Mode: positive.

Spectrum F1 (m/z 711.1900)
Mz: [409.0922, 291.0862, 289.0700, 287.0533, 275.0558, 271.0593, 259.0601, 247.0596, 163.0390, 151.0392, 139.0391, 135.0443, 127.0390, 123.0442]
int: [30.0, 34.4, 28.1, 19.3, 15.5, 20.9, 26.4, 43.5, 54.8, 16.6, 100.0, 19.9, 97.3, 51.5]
Likely formula C35H34O16 ([M+H]+, ion C35H35O16+). Class: Flavonoids. (p = 0.97). Elutes at 1.5 min.
Candidates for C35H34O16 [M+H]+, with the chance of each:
- Oc1cc(O)c2c(c1)OC(c1ccc(O)c(O)c1)C(OC1OCC(O)C(O)C1O)C2c1c(O)cc(O)c2c1OC(c1ccc(O)c(O)c1)C(O)C2 (in silico): 16%
- Oc1cc(O)c2c(c1)OC(c1ccc(O)c(O)c1)C(O)C2c1c(OC2OCC(O)C(O)C2O)cc(O)c2c1OC(c1ccc(O)c(O)c1)C(O)C2: 6%
- other: 78%
Assigned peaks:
- 409.0922: C22H17O8+
- 291.0862: C15H15O6+
- 289.0700: C15H13O6+
- 287.0533: C15H11O6+
- 275.0558: C14H11O6+
- 271.0593: C15H11O5+
- 259.0601: C14H11O5+
- 247.0596: C13H11O5+
- 163.0390: C9H7O3+
- 151.0392: C8H7O3+
- 139.0391: C7H7O3+
- 135.0443: C8H7O2+
- 127.0390: C6H7O3+
- 123.0442: C7H7O2+

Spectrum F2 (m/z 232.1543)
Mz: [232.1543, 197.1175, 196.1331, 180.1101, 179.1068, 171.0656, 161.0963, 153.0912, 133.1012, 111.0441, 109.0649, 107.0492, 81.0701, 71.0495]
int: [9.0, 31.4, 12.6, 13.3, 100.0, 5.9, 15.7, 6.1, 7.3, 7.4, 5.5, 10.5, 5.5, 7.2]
Likely formula C11H18O4 ([M+NH4]+, ion C11H22NO4+). (p = 0.98). Elutes at 1.6 min.
Assigned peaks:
- 232.1543: C11H22NO4+ (precursor)
- 197.1175: C11H17O3+ (H2O + NH3 lost)
- 196.1331: C11H18NO2+ (2 H2O lost)
- 179.1068: C11H15O2+ (2 H2O + NH3 lost)
- 161.0963: C11H13O+ (H9NO3 lost)
- 153.0912: C9H13O2+ (C2H9NO2 lost)
- 133.1012: C10H13+ (CH9NO4 lost)
- 111.0441: C6H7O2+
- 109.0649: C7H9O+
- 107.0492: C7H7O+
- 81.0701: C6H9+
- 71.0495: C4H7O+

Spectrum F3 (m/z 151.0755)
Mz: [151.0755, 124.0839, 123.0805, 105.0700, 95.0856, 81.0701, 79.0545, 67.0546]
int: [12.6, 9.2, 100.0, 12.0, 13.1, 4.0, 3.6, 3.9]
Composition C9H11O2+; not identified further. (p = 1.00). Elutes at 1.8 min.
Assigned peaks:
- 151.0755: C9H11O2+ (precursor)
- 105.0700: C8H9+ (CH2O2 lost)
- 95.0856: C7H11+ (C2O2 lost)
- 81.0701: C6H9+ (C3H2O2 lost)

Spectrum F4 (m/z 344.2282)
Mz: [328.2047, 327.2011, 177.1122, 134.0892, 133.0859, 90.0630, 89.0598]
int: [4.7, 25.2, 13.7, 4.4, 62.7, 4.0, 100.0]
heptaethylene glycol, OCCOCCOCCOCCOCCOCCOCCO; C14H30O8, [M+NH4]+. No standard was run. (p = 0.96). Elutes at 1.7 min.
Candidates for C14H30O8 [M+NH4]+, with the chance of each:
- heptaethylene glycol, OCCOCCOCCOCCOCCOCCOCCO: 96%
- other: 4%
Assigned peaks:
- 327.2011: C14H31O8+ (NH3 lost)
- 177.1122: C8H17O4+ from *CCOCCOCCOCCO
- 133.0859: C6H13O3+ from *CCOCCOCCO
- 89.0598: C4H9O2+ from *CCOCCO

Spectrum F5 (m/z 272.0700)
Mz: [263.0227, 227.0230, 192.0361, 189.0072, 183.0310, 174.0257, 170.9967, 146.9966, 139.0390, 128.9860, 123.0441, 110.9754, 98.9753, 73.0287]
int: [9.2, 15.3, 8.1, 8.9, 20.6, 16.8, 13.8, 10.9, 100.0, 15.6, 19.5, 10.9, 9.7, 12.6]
No annotation. Elutes at 1.5 min.

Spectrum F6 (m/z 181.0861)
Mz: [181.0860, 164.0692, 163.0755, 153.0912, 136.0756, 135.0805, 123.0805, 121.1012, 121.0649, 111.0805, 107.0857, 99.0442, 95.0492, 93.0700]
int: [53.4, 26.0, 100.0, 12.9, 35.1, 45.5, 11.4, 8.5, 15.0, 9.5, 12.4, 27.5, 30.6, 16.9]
Composition C10H13O3+; not identified further. (p = 1.00). Elutes at 1.7 min.
Assigned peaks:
- 181.0860: C10H13O3+ (precursor)
- 163.0755: C10H11O2+ (H2O lost)
- 153.0912: C9H13O2+ (CO lost)
- 135.0805: C9H11O+ (CH2O2 lost)
- 121.0649: C8H9O+ (C2H4O2 lost)
- 111.0805: C7H11O+ (C3H2O2 lost)
- 107.0857: C8H11+ (C2H2O3 lost)
- 99.0442: C5H7O2+ (C5H6O lost)
- 95.0492: C6H7O+ (C4H6O2 lost)
- 93.0700: C7H9+ (C3H4O3 lost)

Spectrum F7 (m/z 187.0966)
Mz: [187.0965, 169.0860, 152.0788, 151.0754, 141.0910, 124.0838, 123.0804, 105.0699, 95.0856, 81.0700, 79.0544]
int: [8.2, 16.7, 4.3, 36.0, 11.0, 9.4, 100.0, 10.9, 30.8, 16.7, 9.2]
Composition C9H15O4+; not identified further. (p = 1.00). Elutes at 1.7 min.
Assigned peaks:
- 187.0965: C9H15O4+ (precursor)
- 169.0860: C9H13O3+ (H2O lost)
- 151.0754: C9H11O2+ (2 H2O lost)
- 141.0910: C8H13O2+ (CH2O2 lost)
- 105.0699: C8H9+ (CH6O4 lost)
- 95.0856: C7H11+ (C2H4O4 lost)
- 81.0700: C6H9+
- 79.0544: C6H7+

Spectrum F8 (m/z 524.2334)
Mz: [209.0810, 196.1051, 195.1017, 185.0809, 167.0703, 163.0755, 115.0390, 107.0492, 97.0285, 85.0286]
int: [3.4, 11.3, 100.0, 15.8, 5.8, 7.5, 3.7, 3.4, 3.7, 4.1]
Likely formula C22H34O13 ([M+NH4]+, ion C22H38NO13+). (p = 1.00). Elutes at 1.7 min.
Assigned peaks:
- 195.1017: C11H15O3+
- 185.0809: C9H13O4+
- 167.0703: C9H11O3+
- 163.0755: C10H11O2+
- 85.0286: C4H5O2+

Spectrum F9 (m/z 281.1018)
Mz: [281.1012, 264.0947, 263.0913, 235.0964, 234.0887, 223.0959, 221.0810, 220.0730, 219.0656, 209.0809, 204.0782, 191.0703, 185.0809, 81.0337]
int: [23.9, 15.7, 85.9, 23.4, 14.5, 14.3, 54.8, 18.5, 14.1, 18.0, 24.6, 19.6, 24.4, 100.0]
Composition C14H17O6+; not identified further. (p = 0.99). Elutes at 1.7 min.
Assigned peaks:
- 281.1012: C14H17O6+ (precursor)
- 263.0913: C14H15O5+ (H2O lost)
- 235.0964: C13H15O4+ (CH2O2 lost)
- 234.0887: C13H14O4+•
- 223.0959: C12H15O4+ (C2H2O2 lost)
- 221.0810: C12H13O4+ (C2H4O2 lost)
- 220.0730: C12H12O4+•
- 219.0656: C12H11O4+ (C2H6O2 lost)
- 209.0809: C11H13O4+ (C3H4O2 lost)
- 204.0782: C12H12O3+•
- 191.0703: C11H11O3+ (C3H6O3 lost)
- 185.0809: C9H13O4+ (C5H4O2 lost)
- 81.0337: C5H5O+

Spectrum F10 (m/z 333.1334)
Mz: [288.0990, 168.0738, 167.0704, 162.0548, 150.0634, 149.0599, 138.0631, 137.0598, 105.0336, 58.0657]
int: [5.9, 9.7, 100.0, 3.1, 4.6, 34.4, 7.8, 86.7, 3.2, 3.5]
Composition C18H21O6+; not identified further. (p = 1.00). Elutes at 1.6 min.
Assigned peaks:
- 167.0704: C9H11O3+
- 149.0599: C9H9O2+
- 137.0598: C8H9O2+

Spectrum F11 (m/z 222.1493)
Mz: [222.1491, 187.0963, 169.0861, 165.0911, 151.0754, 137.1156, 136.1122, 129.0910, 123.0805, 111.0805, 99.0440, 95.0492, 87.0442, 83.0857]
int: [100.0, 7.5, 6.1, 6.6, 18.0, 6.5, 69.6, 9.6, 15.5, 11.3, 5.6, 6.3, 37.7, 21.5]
Composition C13H20NO2+; not identified further. (p = 1.00). Elutes at 1.7 min.
Assigned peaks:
- 222.1491: C13H20NO2+ (precursor)
- 165.0911: C10H13O2+ (C3H7N lost)
- 151.0754: C9H11O2+ (C4H9N lost)
- 136.1122: C9H14N+ (C4H6O2 lost)
- 129.0910: C7H13O2+ (C6H7N lost)
- 111.0805: C7H11O+
- 99.0440: C5H7O2+
- 95.0492: C6H7O+
- 87.0442: C4H7O2+
- 83.0857: C6H11+

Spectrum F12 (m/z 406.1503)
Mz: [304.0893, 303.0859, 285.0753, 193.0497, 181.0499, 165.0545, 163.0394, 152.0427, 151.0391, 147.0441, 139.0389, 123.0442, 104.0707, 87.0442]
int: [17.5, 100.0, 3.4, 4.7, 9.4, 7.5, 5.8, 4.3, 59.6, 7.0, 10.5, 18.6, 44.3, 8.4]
Likely formula C20H23NO8 ([M+H]+, ion C20H24NO8+). (p = 0.95). Elutes at 1.5 min.
Candidates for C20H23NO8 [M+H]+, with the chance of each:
- O=C(O)CCCNCc1c(O)cc(O)c2c1OC(c1ccc(O)c(O)c1)C(O)C2 (in silico): 20%
- other: 80%
Assigned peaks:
- 303.0859: C16H15O6+
- 193.0497: C10H9O4+
- 181.0499: C9H9O4+
- 165.0545: C9H9O3+
- 163.0394: C9H7O3+
- 151.0391: C8H7O3+
- 147.0441: C9H7O2+
- 139.0389: C7H7O3+
- 123.0442: C7H7O2+
- 104.0707: C4H10NO2+
- 87.0442: C4H7O2+

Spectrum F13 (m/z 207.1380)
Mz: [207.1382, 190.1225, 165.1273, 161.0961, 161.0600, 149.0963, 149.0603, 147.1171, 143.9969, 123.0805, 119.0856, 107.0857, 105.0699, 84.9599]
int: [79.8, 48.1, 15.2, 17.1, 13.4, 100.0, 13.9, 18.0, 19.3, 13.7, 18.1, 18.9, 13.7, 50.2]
Composition C13H19O2+; not identified further. (p = 1.00). Elutes at 1.5 min.
Assigned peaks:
- 207.1382: C13H19O2+ (precursor)
- 165.1273: C11H17O+ (C2H2O lost)
- 161.0961: C11H13O+ (C2H6O lost)
- 149.0963: C10H13O+ (C3H6O lost)
- 149.0603: C9H9O2+ (C4H10 lost)
- 147.1171: C11H15+ (C2H4O2 lost)
- 119.0856: C9H11+ (C4H8O2 lost)
- 107.0857: C8H11+
- 105.0699: C8H9+

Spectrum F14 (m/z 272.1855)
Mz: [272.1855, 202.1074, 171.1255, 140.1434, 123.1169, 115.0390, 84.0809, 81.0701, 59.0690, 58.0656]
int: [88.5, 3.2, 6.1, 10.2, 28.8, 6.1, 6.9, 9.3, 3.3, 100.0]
Likely formula C14H25NO4 ([M+H]+, ion C14H26NO4+). (p = 0.96). Elutes at 1.7 min.
Candidates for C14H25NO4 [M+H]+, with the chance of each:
- COC(=O)CCC(=O)OC1CC(C)(C)NC(C)(C)C1: 25%
- CC1(C)CC(OC(=O)CCCC(=O)O)CC(C)(C)N1: 23%
- CC(CC(=O)OC1CC(C)(C)NC(C)(C)C1)C(=O)O: 4%
- other: 48%
Assigned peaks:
- 272.1855: C14H26NO4+ (precursor)
- 140.1434: C9H18N+
- 123.1169: C9H15+
- 115.0390: C5H7O3+
- 84.0809: C5H10N+
- 81.0701: C6H9+
- 58.0656: C3H8N+

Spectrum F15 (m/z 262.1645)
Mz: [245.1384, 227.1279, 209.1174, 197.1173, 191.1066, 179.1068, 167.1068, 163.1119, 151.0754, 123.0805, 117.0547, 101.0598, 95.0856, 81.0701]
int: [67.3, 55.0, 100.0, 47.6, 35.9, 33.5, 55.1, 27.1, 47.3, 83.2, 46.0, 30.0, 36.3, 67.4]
Likely formula C12H20O5 ([M+NH4]+, ion C12H24NO5+). (p = 0.98). Elutes at 1.7 min.
Assigned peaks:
- 245.1384: C12H21O5+ (NH3 lost)
- 227.1279: C12H19O4+ (H2O + NH3 lost)
- 209.1174: C12H17O3+ (2 H2O + NH3 lost)
- 197.1173: C11H17O3+ (CH7NO2 lost)
- 191.1066: C12H15O2+ (H9NO3 lost)
- 179.1068: C11H15O2+ (CH9NO3 lost)
- 167.1068: C10H15O2+ (C2H9NO3 lost)
- 163.1119: C11H15O+ (CH9NO4 lost)
- 151.0754: C9H11O2+
- 117.0547: C5H9O3+
- 101.0598: C5H9O2+
- 95.0856: C7H11+
- 81.0701: C6H9+

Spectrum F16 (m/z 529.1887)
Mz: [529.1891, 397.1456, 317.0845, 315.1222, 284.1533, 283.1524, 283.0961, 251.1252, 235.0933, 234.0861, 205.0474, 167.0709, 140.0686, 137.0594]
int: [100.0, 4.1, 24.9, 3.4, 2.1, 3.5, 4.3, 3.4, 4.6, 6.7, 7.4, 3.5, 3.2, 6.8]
Likely formula C22H34O13 ([M+Na]+, ion C22H34NaO13+). (p = 0.96). Elutes at 1.7 min.
Assigned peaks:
- 529.1891: C22H34NaO13+ (precursor)
- 397.1456: C17H26NaO9+
- 315.1222: C16H20NaO5+
- 251.1252: C12H20NaO4+
- 235.0933: C11H16NaO4+
- 234.0861: C11H15NaO4+•
- 205.0474: C9H10NaO4+
- 167.0709: C9H11O3+
- 137.0594: C8H9O2+

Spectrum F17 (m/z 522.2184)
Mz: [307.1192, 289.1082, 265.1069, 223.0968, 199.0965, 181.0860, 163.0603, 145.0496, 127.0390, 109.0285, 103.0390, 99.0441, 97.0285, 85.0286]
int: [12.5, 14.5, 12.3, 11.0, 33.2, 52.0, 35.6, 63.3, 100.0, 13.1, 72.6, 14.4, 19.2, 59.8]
Likely formula C22H32O13 ([M+NH4]+, ion C22H36NO13+). (p = 0.99). Elutes at 1.8 min.
Assigned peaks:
- 265.1069: C14H17O5+
- 223.0968: C12H15O4+
- 199.0965: C10H15O4+
- 181.0860: C10H13O3+
- 163.0603: C6H11O5+
- 145.0496: C6H9O4+
- 127.0390: C6H7O3+
- 109.0285: C6H5O2+
- 103.0390: C4H7O3+
- 99.0441: C5H7O2+
- 97.0285: C5H5O2+
- 85.0286: C4H5O2+

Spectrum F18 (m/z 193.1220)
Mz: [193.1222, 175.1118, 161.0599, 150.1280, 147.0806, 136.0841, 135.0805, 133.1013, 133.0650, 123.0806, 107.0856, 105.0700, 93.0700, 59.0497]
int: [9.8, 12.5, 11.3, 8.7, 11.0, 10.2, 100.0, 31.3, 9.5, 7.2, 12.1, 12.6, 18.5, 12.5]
Composition C12H17O2+; not identified further. (p = 1.00). Elutes at 1.7 min.
Assigned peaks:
- 193.1222: C12H17O2+ (precursor)
- 175.1118: C12H15O+ (H2O lost)
- 147.0806: C10H11O+ (C2H6O lost)
- 135.0805: C9H11O+ (C3H6O lost)
- 133.1013: C10H13+ (C2H4O2 lost)
- 133.0650: C9H9O+ (C3H8O lost)
- 107.0856: C8H11+ (C4H6O2 lost)
- 105.0700: C8H9+ (C4H8O2 lost)
- 93.0700: C7H9+
- 59.0497: C3H7O+

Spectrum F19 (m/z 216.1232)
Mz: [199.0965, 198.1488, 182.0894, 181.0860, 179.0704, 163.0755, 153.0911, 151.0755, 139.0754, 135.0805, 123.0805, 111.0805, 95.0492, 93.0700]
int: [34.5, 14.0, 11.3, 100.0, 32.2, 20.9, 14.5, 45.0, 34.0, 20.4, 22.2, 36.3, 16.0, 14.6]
Likely formula C10H14O4 ([M+NH4]+, ion C10H18NO4+). (p = 0.94). Elutes at 1.8 min.
Candidates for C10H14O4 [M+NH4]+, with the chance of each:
- 1-(2-methyl-5-oxooxolan-2-yl)pentane-1,4-dione, CC(=O)CCC(=O)C1(C)CCC(=O)O1: 15%
- 5-methyl-5-[(5-oxooxolan-2-yl)methyl]oxolan-2-one, CC1(CC2CCC(=O)O2)CCC(=O)O1: 3%
- other: 82%
Assigned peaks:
- 199.0965: C10H15O4+ (NH3 lost)
- 181.0860: C10H13O3+ (H2O + NH3 lost)
- 163.0755: C10H11O2+ (2 H2O + NH3 lost)
- 153.0911: C9H13O2+ (CH5NO2 lost)
- 151.0755: C9H11O2+ (CH7NO2 lost)
- 139.0754: C8H11O2+ (C2H7NO2 lost)
- 135.0805: C9H11O+ (CH7NO3 lost)
- 111.0805: C7H11O+
- 95.0492: C6H7O+
- 93.0700: C7H9+

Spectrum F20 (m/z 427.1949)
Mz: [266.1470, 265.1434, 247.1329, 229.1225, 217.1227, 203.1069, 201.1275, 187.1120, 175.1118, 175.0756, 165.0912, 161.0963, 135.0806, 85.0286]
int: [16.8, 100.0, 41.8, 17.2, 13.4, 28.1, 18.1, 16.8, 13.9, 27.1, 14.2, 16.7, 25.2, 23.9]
Likely formula C21H30O9 ([M+H]+, ion C21H31O9+). (p = 0.95). Elutes at 1.5 min.
Assigned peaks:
- 265.1434: C15H21O4+
- 247.1329: C15H19O3+
- 229.1225: C15H17O2+
- 217.1227: C14H17O2+
- 203.1069: C13H15O2+
- 201.1275: C14H17O+
- 187.1120: C13H15O+
- 175.1118: C12H15O+
- 175.0756: C11H11O2+
- 165.0912: C10H13O2+
- 161.0963: C11H13O+
- 135.0806: C9H11O+
- 85.0286: C4H5O2+

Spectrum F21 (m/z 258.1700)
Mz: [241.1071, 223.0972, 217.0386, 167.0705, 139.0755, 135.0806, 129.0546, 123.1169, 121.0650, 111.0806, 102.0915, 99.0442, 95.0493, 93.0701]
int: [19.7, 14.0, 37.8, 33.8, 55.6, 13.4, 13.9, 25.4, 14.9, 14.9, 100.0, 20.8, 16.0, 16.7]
Composition C13H24NO4+; not identified further. (p = 0.92). Elutes at 1.6 min.
Assigned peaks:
- 139.0755: C8H11O2+
- 135.0806: C9H11O+
- 129.0546: C6H9O3+
- 123.1169: C9H15+
- 121.0650: C8H9O+
- 111.0806: C7H11O+
- 99.0442: C5H7O2+
- 95.0493: C6H7O+
- 93.0701: C7H9+

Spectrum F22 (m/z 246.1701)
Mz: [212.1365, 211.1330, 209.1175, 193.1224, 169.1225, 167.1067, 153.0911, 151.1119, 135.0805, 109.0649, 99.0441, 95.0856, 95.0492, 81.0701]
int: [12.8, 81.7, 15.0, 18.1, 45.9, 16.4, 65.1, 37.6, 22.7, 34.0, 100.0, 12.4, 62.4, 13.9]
Composition C12H24NO4+; not identified further. (p = 1.00). Elutes at 1.8 min.
Assigned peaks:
- 211.1330: C12H19O3+ (H2O + NH3 lost)
- 193.1224: C12H17O2+ (2 H2O + NH3 lost)
- 169.1225: C10H17O2+ (C2H7NO2 lost)
- 167.1067: C10H15O2+ (C2H9NO2 lost)
- 153.0911: C9H13O2+ (C3H11NO2 lost)
- 151.1119: C10H15O+ (C2H9NO3 lost)
- 135.0805: C9H11O+
- 109.0649: C7H9O+
- 99.0441: C5H7O2+
- 95.0856: C7H11+
- 95.0492: C6H7O+
- 81.0701: C6H9+

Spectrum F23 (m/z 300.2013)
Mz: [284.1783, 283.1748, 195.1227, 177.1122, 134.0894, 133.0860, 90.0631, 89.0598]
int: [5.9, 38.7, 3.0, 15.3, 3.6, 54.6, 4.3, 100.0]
Hexaethylene glycol, OCCOCCOCCOCCOCCOCCO; C12H26O7, [M+NH4]+. No standard was run. (p = 0.94). Elutes at 1.5 min.
Candidates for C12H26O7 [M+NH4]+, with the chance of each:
- Hexaethylene glycol, OCCOCCOCCOCCOCCOCCO: 94%
- other: 6%
Assigned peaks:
- 283.1748: C12H27O7+ (NH3 lost)
- 133.0860: C6H13O3+ from *CCOCCOCCO
- 89.0598: C4H9O2+ from *CCOCCO

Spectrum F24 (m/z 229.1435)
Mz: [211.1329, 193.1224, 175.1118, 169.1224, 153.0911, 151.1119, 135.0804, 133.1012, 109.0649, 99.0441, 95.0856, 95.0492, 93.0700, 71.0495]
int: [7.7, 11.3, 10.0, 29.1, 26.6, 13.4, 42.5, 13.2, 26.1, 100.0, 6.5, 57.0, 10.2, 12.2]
Likely formula C12H20O4 ([M+H]+, ion C12H21O4+). (p = 0.96). Elutes at 1.7 min.
Assigned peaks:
- 211.1329: C12H19O3+ (H2O lost)
- 193.1224: C12H17O2+ (2 H2O lost)
- 175.1118: C12H15O+ (3 H2O lost)
- 169.1224: C10H17O2+ (C2H4O2 lost)
- 153.0911: C9H13O2+ (C3H8O2 lost)
- 151.1119: C10H15O+ (C2H6O3 lost)
- 135.0804: C9H11O+ (C3H10O3 lost)
- 133.1012: C10H13+ (C2H8O4 lost)
- 109.0649: C7H9O+
- 99.0441: C5H7O2+
- 95.0856: C7H11+
- 95.0492: C6H7O+
- 93.0700: C7H9+
- 71.0495: C4H7O+

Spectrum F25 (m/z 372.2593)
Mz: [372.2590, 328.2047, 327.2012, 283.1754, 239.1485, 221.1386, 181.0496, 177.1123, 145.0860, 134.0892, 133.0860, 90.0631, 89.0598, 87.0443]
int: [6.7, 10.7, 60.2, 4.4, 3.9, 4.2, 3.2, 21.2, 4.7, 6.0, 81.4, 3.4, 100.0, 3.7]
Likely formula C16H34O8 ([M+NH4]+, ion C16H38NO8+). (p = 0.94). Elutes at 1.7 min.
Candidates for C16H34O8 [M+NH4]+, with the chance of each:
- CCOCCOCCOCCOCCOCCOCCOCCO: 20%
- other: 80%
Assigned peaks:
- 372.2590: C16H38NO8+ (precursor)
- 327.2012: C14H31O8+ (C2H7N lost)
- 283.1754: C12H27O7+ (C4H11NO lost)
- 177.1123: C8H17O4+
- 145.0860: C7H13O3+
- 133.0860: C6H13O3+
- 89.0598: C4H9O2+

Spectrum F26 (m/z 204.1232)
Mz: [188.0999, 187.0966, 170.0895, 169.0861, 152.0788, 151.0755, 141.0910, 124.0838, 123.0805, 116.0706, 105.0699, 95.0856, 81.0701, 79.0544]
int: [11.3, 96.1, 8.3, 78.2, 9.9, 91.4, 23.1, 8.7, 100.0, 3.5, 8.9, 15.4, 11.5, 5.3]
Composition C9H18NO4+; not identified further. (p = 1.00). Elutes at 1.8 min.
Assigned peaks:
- 187.0966: C9H15O4+ (NH3 lost)
- 169.0861: C9H13O3+ (H2O + NH3 lost)
- 151.0755: C9H11O2+ (2 H2O + NH3 lost)
- 141.0910: C8H13O2+ (CH5NO2 lost)
- 105.0699: C8H9+ (CH9NO4 lost)
- 95.0856: C7H11+
- 81.0701: C6H9+
- 79.0544: C6H7+

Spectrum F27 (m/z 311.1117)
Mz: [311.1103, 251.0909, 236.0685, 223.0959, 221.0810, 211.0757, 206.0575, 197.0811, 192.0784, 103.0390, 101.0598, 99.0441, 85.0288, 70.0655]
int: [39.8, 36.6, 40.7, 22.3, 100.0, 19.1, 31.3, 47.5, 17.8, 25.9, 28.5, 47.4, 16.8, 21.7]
Formula C15H18O7 ([M+H]+), rings plus double bonds: 7. No structure assigned. Elutes at 1.7 min.
Assigned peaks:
- 311.1103: C15H19O7+ (precursor)
- 251.0909: C13H15O5+ (C2H4O2 lost)
- 236.0685: C12H12O5+•
- 223.0959: C12H15O4+ (C3H4O3 lost)
- 221.0810: C12H13O4+ (C3H6O3 lost)
- 211.0757: C14H11O2+
- 206.0575: C11H10O4+•
- 197.0811: C10H13O4+
- 192.0784: C11H12O3+•
- 103.0390: C4H7O3+
- 101.0598: C5H9O2+
- 99.0441: C5H7O2+
- 85.0288: C4H5O2+

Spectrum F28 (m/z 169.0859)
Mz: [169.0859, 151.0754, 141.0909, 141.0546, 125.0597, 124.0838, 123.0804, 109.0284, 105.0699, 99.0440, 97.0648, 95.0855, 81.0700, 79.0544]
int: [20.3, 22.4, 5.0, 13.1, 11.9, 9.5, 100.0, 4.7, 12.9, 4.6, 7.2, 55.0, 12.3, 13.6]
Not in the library, but it fragments like Terrein (CCCC1CC(=O)C(=O)C1=O) offset by +14.0157 = +CH2. That gives C9H12O3 ([M+H]+). Suggests one more CH2 (methylated form or homolog). The scaffold is a hypothesis. Possibly an in-source product of F26. Elutes at 1.7 min.
Assigned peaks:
- 169.0859: C9H13O3+ (precursor)
- 151.0754: C9H11O2+ (H2O lost)
- 141.0909: C8H13O2+ (CO lost)
- 125.0597: C7H9O2+ (C2H4O lost)
- 109.0284: C6H5O2+ (C3H8O lost)
- 105.0699: C8H9+ (CH2O2 + H2O lost)
- 99.0440: C5H7O2+ (C4H6O lost)
- 97.0648: C6H9O+ (C3H4O2 lost)
- 95.0855: C7H11+ (C2H2O3 lost)
- 81.0700: C6H9+ (C3H4O3 lost)
- 79.0544: C6H7+ (C3H6O3 lost)

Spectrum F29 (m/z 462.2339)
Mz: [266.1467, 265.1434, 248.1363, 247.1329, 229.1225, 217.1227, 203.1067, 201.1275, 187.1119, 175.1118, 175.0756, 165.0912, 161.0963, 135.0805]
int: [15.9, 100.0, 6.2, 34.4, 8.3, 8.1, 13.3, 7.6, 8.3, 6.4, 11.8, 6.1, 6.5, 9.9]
Likely formula C21H32O10 ([M+NH4]+, ion C21H36NO10+). Class: Prenol lipids. (p = 0.99). Elutes at 1.5 min.
Candidates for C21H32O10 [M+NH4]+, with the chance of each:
- dihydrophaseic acid 4-O-glucoside, CC(C=CC1(O)C2(C)COC1(C)CC(OC1OC(CO)C(O)C(O)C1O)C2)=CC(=O)O: 28%
- CC1C2(OC3OC(CO)C(O)C(O)C3O)CC34CC(=O)OC3(CC(O)C4C)C1(C)CO2: 5%
- other: 67%
Assigned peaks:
- 265.1434: C15H21O4+
- 247.1329: C15H19O3+
- 229.1225: C15H17O2+
- 217.1227: C14H17O2+
- 203.1067: C13H15O2+
- 201.1275: C14H17O+
- 187.1119: C13H15O+
- 175.1118: C12H15O+
- 175.0756: C11H11O2+
- 165.0912: C10H13O2+
- 161.0963: C11H13O+
- 135.0805: C9H11O+

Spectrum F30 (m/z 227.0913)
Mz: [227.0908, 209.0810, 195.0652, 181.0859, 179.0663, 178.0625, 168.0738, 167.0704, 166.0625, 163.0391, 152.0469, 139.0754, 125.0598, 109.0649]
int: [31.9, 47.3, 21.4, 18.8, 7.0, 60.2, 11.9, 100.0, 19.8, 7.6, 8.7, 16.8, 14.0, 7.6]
Composition C11H15O5+; not identified further. (p = 1.00). Elutes at 1.7 min.
Assigned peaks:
- 227.0908: C11H15O5+ (precursor)
- 209.0810: C11H13O4+ (H2O lost)
- 195.0652: C10H11O4+ (CH4O lost)
- 181.0859: C10H13O3+ (CH2O2 lost)
- 178.0625: C10H10O3+•
- 167.0704: C9H11O3+ (C2H4O2 lost)
- 166.0625: C9H10O3+•
- 163.0391: C9H7O3+ (C2H8O2 lost)
- 139.0754: C8H11O2+ (C3H4O3 lost)
- 125.0598: C7H9O2+
- 109.0649: C7H9O+

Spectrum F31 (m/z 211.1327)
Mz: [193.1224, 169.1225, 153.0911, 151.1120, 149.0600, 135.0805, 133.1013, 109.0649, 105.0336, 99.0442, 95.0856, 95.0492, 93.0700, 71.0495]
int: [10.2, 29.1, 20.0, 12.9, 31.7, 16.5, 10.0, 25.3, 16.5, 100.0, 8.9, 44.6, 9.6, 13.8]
Composition C12H19O3+; not identified further. (p = 1.00). Elutes at 1.8 min.
Assigned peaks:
- 193.1224: C12H17O2+ (H2O lost)
- 169.1225: C10H17O2+ (C2H2O lost)
- 153.0911: C9H13O2+ (C3H6O lost)
- 151.1120: C10H15O+ (C2H4O2 lost)
- 149.0600: C9H9O2+ (C3H10O lost)
- 135.0805: C9H11O+ (C3H8O2 lost)
- 133.1013: C10H13+ (C2H6O3 lost)
- 109.0649: C7H9O+
- 105.0336: C7H5O+
- 99.0442: C5H7O2+
- 95.0856: C7H11+
- 95.0492: C6H7O+
- 93.0700: C7H9+
- 71.0495: C4H7O+

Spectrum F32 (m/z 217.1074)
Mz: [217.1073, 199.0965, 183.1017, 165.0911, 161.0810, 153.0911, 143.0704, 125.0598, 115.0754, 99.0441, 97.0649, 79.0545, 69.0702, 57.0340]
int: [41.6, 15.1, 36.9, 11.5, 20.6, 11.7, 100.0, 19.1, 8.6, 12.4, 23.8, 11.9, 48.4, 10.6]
Ion formula probably C10H17O5+. (p = 0.82). Elutes at 1.7 min.
Assigned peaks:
- 217.1073: C10H17O5+ (precursor)
- 199.0965: C10H15O4+ (H2O lost)
- 161.0810: C7H13O4+ (C3H4O lost)
- 153.0911: C9H13O2+ (CH2O2 + H2O lost)
- 143.0704: C7H11O3+ (C3H6O2 lost)
- 125.0598: C7H9O2+ (C3H8O3 lost)
- 115.0754: C6H11O2+
- 99.0441: C5H7O2+
- 97.0649: C6H9O+
- 79.0545: C6H7+
- 69.0702: C5H9+
- 57.0340: C3H5O+

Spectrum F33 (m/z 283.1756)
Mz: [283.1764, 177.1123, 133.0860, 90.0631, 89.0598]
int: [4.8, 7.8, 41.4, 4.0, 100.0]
Level 2: Hexaethylene glycol | C12H26O7 | [M+H]+ | OCCOCCOCCOCCOCCOCCO. Elutes at 1.5 min.
Assigned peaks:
- 283.1764: C12H27O7+ (precursor)
- 177.1123: C8H17O4+ from *CCOCCOCCOCCO
- 133.0860: C6H13O3+ from *CCOCCOCCO
- 89.0598: C4H9O2+ from *CCOCCO

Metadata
Organism: Homo sapiens
MS platform: Q Exactive
Study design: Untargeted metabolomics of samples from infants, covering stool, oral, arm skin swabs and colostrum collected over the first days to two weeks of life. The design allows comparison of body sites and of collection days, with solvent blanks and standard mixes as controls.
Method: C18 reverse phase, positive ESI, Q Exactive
Time: day 5
Material: arm skin swab
Extract: ethanol-water (9:1)
